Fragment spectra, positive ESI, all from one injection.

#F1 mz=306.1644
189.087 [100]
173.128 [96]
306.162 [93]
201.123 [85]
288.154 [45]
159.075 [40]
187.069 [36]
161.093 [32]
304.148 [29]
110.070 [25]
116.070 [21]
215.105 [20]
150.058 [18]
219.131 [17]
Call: Likely formula C12H23N3O6 ([M+H]+, ion C12H24N3O6+). RT = 0.9 min.
Fragment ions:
306.162 = C12H24N3O6+ precursor
288.154 = C12H22N3O5+ loss of H2O
219.131 = C9H19N2O4+ loss of C3H5NO2
201.123 = C9H17N2O3+ loss of C3H7NO3
189.087 = C7H13N2O4+ loss of C5H11NO2
187.069 = C7H11N2O4+ loss of C5H13NO2
173.128 = C8H17N2O2+ loss of C4H7NO4
159.075 = C6H11N2O3+ loss of C6H13NO3
116.070 = C5H10NO2+ loss of C7H14N2O4
110.070 = C5H8N3+ loss of C7H16O6

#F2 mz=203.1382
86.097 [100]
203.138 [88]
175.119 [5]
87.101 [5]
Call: Likely formula C9H18N2O3 ([M+H]+, ion C9H19N2O3+). Class: Carboxylic acids and derivatives. RT = 0.9 min.
Ranked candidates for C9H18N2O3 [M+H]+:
Ala-Ile, CCC(C)C(NC(=O)C(C)N)C(=O)O (0.23)
Ala-Leu, CC(C)CC(NC(=O)C(C)N)C(=O)O (0.04)
something else (0.73)
Fragment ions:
203.138 = C9H19N2O3+ precursor
86.097 = C5H12N+ loss of C4H7NO3

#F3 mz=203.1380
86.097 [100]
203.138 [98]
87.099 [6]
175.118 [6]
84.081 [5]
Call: Likely formula C9H18N2O3 ([M+H]+, ion C9H19N2O3+). Class: Carboxylic acids and derivatives. RT = 0.8 min.
Fragment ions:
203.138 = C9H19N2O3+ precursor
86.097 = C5H12N+ loss of C4H7NO3
84.081 = C5H10N+ loss of C4H9NO3

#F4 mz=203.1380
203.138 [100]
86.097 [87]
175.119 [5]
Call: Likely formula C9H18N2O3 ([M+H]+, ion C9H19N2O3+). Class: Carboxylic acids and derivatives. RT = 0.8 min.
Fragment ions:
203.138 = C9H19N2O3+ precursor
86.097 = C5H12N+ loss of C4H7NO3

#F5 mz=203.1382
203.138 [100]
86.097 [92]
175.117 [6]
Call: Likely formula C9H18N2O3 ([M+H]+, ion C9H19N2O3+). Class: Carboxylic acids and derivatives. RT = 0.9 min.
Fragment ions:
203.138 = C9H19N2O3+ precursor
86.097 = C5H12N+ loss of C4H7NO3

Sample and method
Sample origin: Mus musculus
Acquired on: maXis
Preparation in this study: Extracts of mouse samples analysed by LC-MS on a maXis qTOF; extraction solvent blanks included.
Run details: model: MUP-uPA; genotype: wild type
Study: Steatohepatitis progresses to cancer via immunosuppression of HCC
